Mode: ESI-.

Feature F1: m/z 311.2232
• 59.0138 — 2 <C2H3O2->
• 84.1000 — 1
• 99.0813 — 2 <C6H11O->
• 111.0806 — 1
• 113.0969 — 2 <C7H13O->
• 121.1025 — 2 <C9H13->
• 125.0970 — 2 <C8H13O->
• 127.0764 — 1 <C7H11O2->
• 129.0920 — 2 <C7H13O2->
• 132.9742 — 1
• 139.1127 — 10 <C9H15O->
• 155.1077 — 1 <C9H15O2->
• 171.1027 — 25 <C9H15O3->
• 181.1233 — 4 <C11H17O2->
• 183.1026 — 2 <C10H15O3->
• 185.1180 — 1 <C10H17O3->
• 189.1633 — 1
• 193.1224 — 4
• 197.1183 — 1 <C11H17O3->
• 211.1340 — 4 <C12H19O3->
• 293.2120 — 17 <C18H29O3- (loss of H2O)>
• 311.2230 — 100 <C18H31O4- precursor>
Assignment: Ion formula C18H31O4-; adduct and structure open. Energy setting: 27.5.

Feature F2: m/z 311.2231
• 57.0344 — 3
• 113.0970 — 3
• 125.0972 — 5 <C8H13O->
• 155.1076 — 22 <C9H15O2->
• 171.1028 — 5 <C9H15O3->
• 185.1181 — 7 <C10H17O3->
• 197.1180 — 3
• 293.2125 — 100 <C18H29O3- (loss of H2O)>
• 311.2218 — 51 <C18H31O4- precursor>
Assignment: Ion formula C18H31O4-; adduct and structure open. Energy setting: 27.5.

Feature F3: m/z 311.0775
• 118.0509 — 6
• 149.0243 — 7 <C8H5O3->
• 152.0118 — 5
• 164.0479 — 20 <C9H8O3-•>
• 169.0505 — 3
• 179.0716 — 8 <C10H11O3->
• 192.1146 — 4
• 193.0141 — 5 <C9H5O5->
• 208.0378 — 62 <C10H8O5-•>
• 223.0612 — 100 <C11H11O5- (loss of C3H4O3)>
• 311.0783 — 2 <C14H15O8- precursor>
Assignment: Likely formula C14H16O8 ([M-H]-, ion C14H15O8-). Likely class: Cinnamic acids and derivatives. Energy setting: 27.5.
Candidates for C14H16O8 [M-H]-, with the chance of each: COc1cc(C=CC(=O)O)cc(OC)c1OC(=O)C(O)CO (in silico) (0.10); COc1cc(C=CC(=O)OCC(O)C(=O)O)cc(OC)c1O (in silico) (0.03); other (0.87)

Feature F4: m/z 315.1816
• 55.0187 — 8 <C3H3O->
• 57.0343 — 3
• 59.0138 — 64 <C2H3O2->
• 71.0138 — 100 <C3H3O2->
• 73.0294 — 31 <C3H5O2->
• 75.0083 — 2
• 83.0138 — 12 <C4H3O2->
• 85.0294 — 47 <C4H5O2->
• 89.0244 — 25 <C3H5O3->
• 95.0137 — 9 <C5H3O2->
• 97.0299 — 3
• 99.0087 — 12 <C4H3O3->
• 101.0244 — 59 <C4H5O3->
• 113.0245 — 44 <C5H5O3->
• 119.0349 — 9 <C4H7O4->
• 121.0295 — 4 <C7H5O2->
• 159.0294 — 4 <C6H7O5->
• 161.0454 — 40 <C6H9O5->
• 165.0193 — 18 <C8H5O4->
• 193.8503 — 2
• 300.0260 — 3
• 315.1818 — 10 <C16H27O6- precursor>
Assignment: Likely formula C16H28O6 ([M-H]-, ion C16H27O6-). Energy setting: 27.5.
Candidates for C16H28O6 [M-H]-, with the chance of each: CC1=CCC(C(C)(C)OC2OC(CO)C(O)C(O)C2O)CC1 (0.05); CC1(C)C2CCC1(C)C(OC1OC(CO)C(O)C(O)C1O)C2 (0.04); Perilloside C, C=C(C)C1CCC(COC2OC(CO)C(O)C(O)C2O)CC1 (0.04); Geranyl beta-D-glucopyranoside, CC(C)=CCCC(C)=CCOC1OC(CO)C(O)C(O)C1O (0.04); other (0.83)

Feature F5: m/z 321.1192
• 55.0188 — 5 <C3H3O->
• 59.0137 — 3
• 85.0295 — 2
• 101.0244 — 2
• 111.0815 — 75 <C7H11O->
• 129.0195 — 5 <C5H5O4->
• 129.0919 — 4
• 147.0299 — 6 <C5H7O5->
• 173.0819 — 100 <C8H13O4->
• 321.1194 — 51 <C13H21O9- precursor>
Assignment: Ion formula C13H21O9-; adduct and structure open. Energy setting: 27.5.

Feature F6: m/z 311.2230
• 57.0344 — 5 <C3H5O->
• 85.0294 — 2
• 87.0451 — 19 <C4H7O2->
• 223.1705 — 56 <C14H23O2- (loss of C4H8O2)>
• 235.1706 — 5 <C15H23O2- (loss of C3H8O2)>
• 275.2012 — 4 <C18H27O2- (loss of 2 H2O)>
• 293.2134 — 7 <C18H29O3- (loss of H2O)>
• 311.2231 — 100 <C18H31O4- precursor>
Assignment: Ion formula C18H31O4-; adduct and structure open. Energy setting: 27.5.

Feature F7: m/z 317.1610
• 59.0137 — 3
• 71.0139 — 2
• 71.0500 — 3 <C4H7O->
• 97.0294 — 2
• 97.0662 — 2
• 99.0088 — 21 <C4H3O3->
• 125.0971 — 9 <C8H13O->
• 155.1445 — 2
• 163.1130 — 14 <C11H15O->
• 181.1235 — 35 <C11H17O2->
• 197.1185 — 2
• 199.1342 — 43 <C11H19O3->
• 207.1028 — 42 <C12H15O3->
• 211.1341 — 7 <C12H19O3->
• 225.1134 — 81 <C12H17O4- (loss of C3H8O3)>
• 239.0928 — 6 <C12H15O5- (loss of C3H10O2)>
• 243.1238 — 47 <C12H19O5- (loss of C3H6O2)>
• 299.1139 — 7
• 317.1606 — 100 <C15H25O7- precursor>
Assignment: Ion formula C15H25O7-; adduct and structure open. Energy setting: 27.5.

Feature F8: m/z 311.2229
• 110.9998 — 1
• 111.0813 — 1 <C7H11O->
• 113.0976 — 1 <C7H13O->
• 127.1126 — 1 <C8H15O->
• 139.0770 — 1 <C8H11O2->
• 141.0918 — 3 <C8H13O2->
• 155.1079 — 3 <C9H15O2->
• 171.1027 — 3 <C9H15O3->
• 187.0975 — 4 <C9H15O4->
• 191.1820 — 1
• 247.2072 — 1 <C17H27O- (loss of CH2O2 + H2O)>
• 265.2175 — 9 <C17H29O2- (loss of CH2O2)>
• 293.2130 — 6 <C18H29O3- (loss of H2O)>
• 311.2231 — 100 <C18H31O4- precursor>
Assignment: Ion formula C18H31O4-; adduct and structure open. Likely class: Fatty Acyls. Energy setting: 27.5.

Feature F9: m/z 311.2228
• 57.0345 — 4 <C3H5O->
• 85.0293 — 3 <C4H5O2->
• 87.0451 — 21 <C4H7O2->
• 223.1703 — 54 <C14H23O2- (loss of C4H8O2)>
• 235.1699 — 5 <C15H23O2- (loss of C3H8O2)>
• 275.2017 — 3 <C18H27O2- (loss of 2 H2O)>
• 293.2125 — 6 <C18H29O3- (loss of H2O)>
• 309.2076 — 1
• 311.2230 — 100 <C18H31O4- precursor>
Assignment: Ion formula C18H31O4-; adduct and structure open. Energy setting: 27.5.

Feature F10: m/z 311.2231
• 99.0818 — 2 <C6H11O->
• 113.0971 — 2 <C7H13O->
• 127.1128 — 1 <C8H15O->
• 129.0925 — 2 <C7H13O2->
• 139.1128 — 4 <C9H15O->
• 171.1026 — 21 <C9H15O3->
• 181.1232 — 4 <C11H17O2->
• 183.1390 — 2 <C11H19O2->
• 185.1187 — 2 <C10H17O3->
• 197.1190 — 9 <C11H17O3->
• 199.1333 — 1 <C11H19O3->
• 201.1136 — 2 <C10H17O4->
• 203.9384 — 1
• 211.1340 — 13 <C12H19O3->
• 275.2027 — 2 <C18H27O2- (loss of 2 H2O)>
• 280.9693 — 1
• 293.2122 — 11 <C18H29O3- (loss of H2O)>
• 311.2232 — 100 <C18H31O4- precursor>
Assignment: Ion formula C18H31O4-; adduct and structure open. Energy setting: 27.5.

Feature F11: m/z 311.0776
• 149.0246 — 7 <C8H5O3->
• 152.0116 — 5
• 164.0481 — 18 <C9H8O3-•>
• 179.0714 — 9 <C10H11O3->
• 193.0146 — 8 <C9H5O5->
• 208.0378 — 63 <C10H8O5-•>
• 223.0613 — 100 <C11H11O5- (loss of C3H4O3)>
Assignment: Likely formula C14H16O8 ([M-H]-, ion C14H15O8-). Energy setting: 27.5.
Candidates for C14H16O8 [M-H]-, with the chance of each: COc1cc(C=CC(=O)O)cc(OC)c1OC(=O)C(O)CO (in silico) (0.10); COc1cc(C=CC(=O)OCC(O)C(=O)O)cc(OC)c1O (in silico) (0.03); other (0.87)

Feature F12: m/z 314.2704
• 58.0059 — 2
• 58.0298 — 5 <C2H4NO->
• 69.9137 — 1
• 99.0816 — 16 <C6H11O->
• 129.0922 — 19 <C7H13O2->
• 166.1604 — 3 <C11H20N->
• 183.1393 — 2 <C11H19O2->
• 184.1429 — 2
• 184.1704 — 14 <C11H22NO->
• 194.1555 — 29
• 195.1391 — 10
• 212.1657 — 46 <C12H22NO2->
• 224.1659 — 14
• 242.1770 — 1
• 278.2222 — 1
• 278.2504 — 6 <C18H32NO- (loss of 2 H2O)>
• 282.2423 — 2
• 294.2444 — 15
• 296.2590 — 10 <C18H34NO2- (loss of H2O)>
• 297.2447 — 2 <C18H33O3- (loss of NH3)>
• 312.2547 — 18
• 314.2712 — 100 <C18H36NO3- precursor>
Assignment: Likely formula C18H37NO3 ([M-H]-, ion C18H36NO3-). Energy setting: 27.5.

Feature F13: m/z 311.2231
• 121.1020 — 1
• 125.0969 — 1
• 127.1127 — 4 <C8H15O->
• 139.1130 — 14 <C9H15O->
• 141.1284 — 1
• 155.1077 — 2
• 157.0868 — 2 <C8H13O3->
• 171.1026 — 43 <C9H15O3->
• 185.1180 — 6 <C10H17O3->
• 201.1135 — 7 <C10H17O4->
• 211.1326 — 1
• 249.2225 — 1
• 275.2016 — 2
• 293.2129 — 25 <C18H29O3- (loss of H2O)>
• 311.2229 — 100 <C18H31O4- precursor>
Assignment: Ion formula C18H31O4-; adduct and structure open. Likely class: Fatty Acyls. Energy setting: 27.5.

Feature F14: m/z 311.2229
• 83.0505 — 1
• 127.1129 — 4 <C8H15O->
• 139.1128 — 11 <C9H15O->
• 155.1076 — 1
• 171.1027 — 46 <C9H15O3->
• 183.0127 — 1
• 183.1022 — 3 <C10H15O3->
• 185.1184 — 6 <C10H17O3->
• 201.1134 — 5 <C10H17O4->
• 275.2025 — 1
• 293.2124 — 13 <C18H29O3- (loss of H2O)>
• 311.2229 — 100 <C18H31O4- precursor>
Assignment: Ion formula C18H31O4-; adduct and structure open. Energy setting: 27.5.

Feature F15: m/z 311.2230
• 57.0344 — 1
• 58.0058 — 5
• 73.0295 — 1
• 125.0970 — 1
• 127.0762 — 2 <C7H11O2->
• 127.1127 — 4 <C8H15O->
• 155.1076 — 2 <C9H15O2->
• 165.0923 — 1
• 171.1025 — 5 <C9H15O3->
• 178.8969 — 1
• 183.1391 — 18 <C11H19O2->
• 195.1390 — 1
• 201.1135 — 41 <C10H17O4->
• 213.1498 — 6 <C12H21O3- (loss of C6H10O)>
• 223.1331 — 1
• 223.1699 — 5 <C14H23O2- (loss of C4H8O2)>
• 241.1449 — 5 <C13H21O4- (loss of C5H10)>
• 244.8040 — 1
• 275.2012 — 2 <C18H27O2- (loss of 2 H2O)>
• 285.1088 — 1
• 293.2130 — 6 <C18H29O3- (loss of H2O)>
• 311.2233 — 100 <C18H31O4- precursor>
Assignment: Ion formula C18H31O4-; adduct and structure open. Likely class: Fatty Acyls. Energy setting: 27.5.

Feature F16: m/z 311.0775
• 119.0502 — 60 <C8H7O->
• 163.0401 — 100 <C9H7O3->
• 165.0404 — 9 <C5H9O6->
• 311.0776 — 8 <C14H15O8- precursor>
Assignment: Likely formula C14H16O8 ([M-H]-, ion C14H15O8-). Energy setting: 27.5.

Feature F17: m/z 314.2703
• 58.0060 — 2
• 58.0297 — 2 <C2H4NO->
• 99.0815 — 18 <C6H11O->
• 127.0764 — 2 <C7H11O2->
• 129.0920 — 17 <C7H13O2->
• 166.1600 — 4 <C11H20N->
• 167.1440 — 1
• 184.1706 — 16 <C11H22NO->
• 194.1551 — 26
• 195.1390 — 9
• 212.1656 — 43 <C12H22NO2->
• 222.1505 — 1
• 224.1659 — 11
• 241.1692 — 1
• 242.1765 — 4 <C13H24NO3- (loss of C5H12)>
• 264.2328 — 2 <C17H30NO- (loss of CH6O2)>
• 278.2501 — 5 <C18H32NO- (loss of 2 H2O)>
• 282.2438 — 3 <C17H32NO2- (loss of CH4O)>
• 294.2435 — 14
• 296.2595 — 11 <C18H34NO2- (loss of H2O)>
• 312.2546 — 17
• 314.2706 — 100 <C18H36NO3- precursor>
Assignment: Likely formula C18H37NO3 ([M-H]-, ion C18H36NO3-). Likely class: Fatty Acyls. Energy setting: 27.5.

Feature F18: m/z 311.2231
• 57.0344 — 3 <C3H5O->
• 85.0295 — 1
• 87.0451 — 17 <C4H7O2->
• 223.1703 — 42 <C14H23O2- (loss of C4H8O2)>
• 235.1705 — 3 <C15H23O2- (loss of C3H8O2)>
• 275.2025 — 5 <C18H27O2- (loss of 2 H2O)>
• 293.2133 — 7 <C18H29O3- (loss of H2O)>
• 309.2076 — 1
• 311.2231 — 100 <C18H31O4- precursor>
Assignment: Ion formula C18H31O4-; adduct and structure open. Likely class: Fatty Acyls. Energy setting: 27.5.

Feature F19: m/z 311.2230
• 57.0345 — 1 <C3H5O->
• 59.0138 — 1 <C2H3O2->
• 99.0816 — 2 <C6H11O->
• 111.0808 — 1 <C7H11O->
• 113.0969 — 1 <C7H13O->
• 125.0968 — 1 <C8H13O->
• 129.0921 — 2 <C7H13O2->
• 130.0663 — 1
• 139.1129 — 6 <C9H15O->
• 169.1237 — 2 <C10H17O2->
• 171.1025 — 17 <C9H15O3->
• 181.1240 — 4 <C11H17O2->
• 183.1387 — 2 <C11H19O2->
• 185.1186 — 4 <C10H17O3->
• 197.1182 — 8 <C11H17O3->
• 199.1339 — 4 <C11H19O3->
• 201.1130 — 2 <C10H17O4->
• 211.1339 — 15 <C12H19O3->
• 263.2391 — 1
• 290.9653 — 1
• 293.2125 — 11 <C18H29O3- (loss of H2O)>
• 311.2231 — 100 <C18H31O4- precursor>
Assignment: Ion formula C18H31O4-; adduct and structure open. Energy setting: 27.5.

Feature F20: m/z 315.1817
• 59.0138 — 74 <C2H3O2->
• 71.0138 — 1
• 83.0502 — 6 <C5H7O->
• 85.0295 — 1
• 95.0502 — 4 <C6H7O->
• 97.0658 — 6 <C6H9O->
• 101.0608 — 9 <C5H9O2->
• 109.0659 — 7 <C7H9O->
• 113.0607 — 2
• 137.0973 — 4 <C9H13O->
• 297.1709 — 2
• 315.1819 — 100 <C16H27O6- precursor>
Assignment: Likely formula C16H28O6 ([M-H]-, ion C16H27O6-). Energy setting: 27.5.

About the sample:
Organism listed for the study: Astragalus membranaceus
Mass spectrometer: Q Exactive
Study: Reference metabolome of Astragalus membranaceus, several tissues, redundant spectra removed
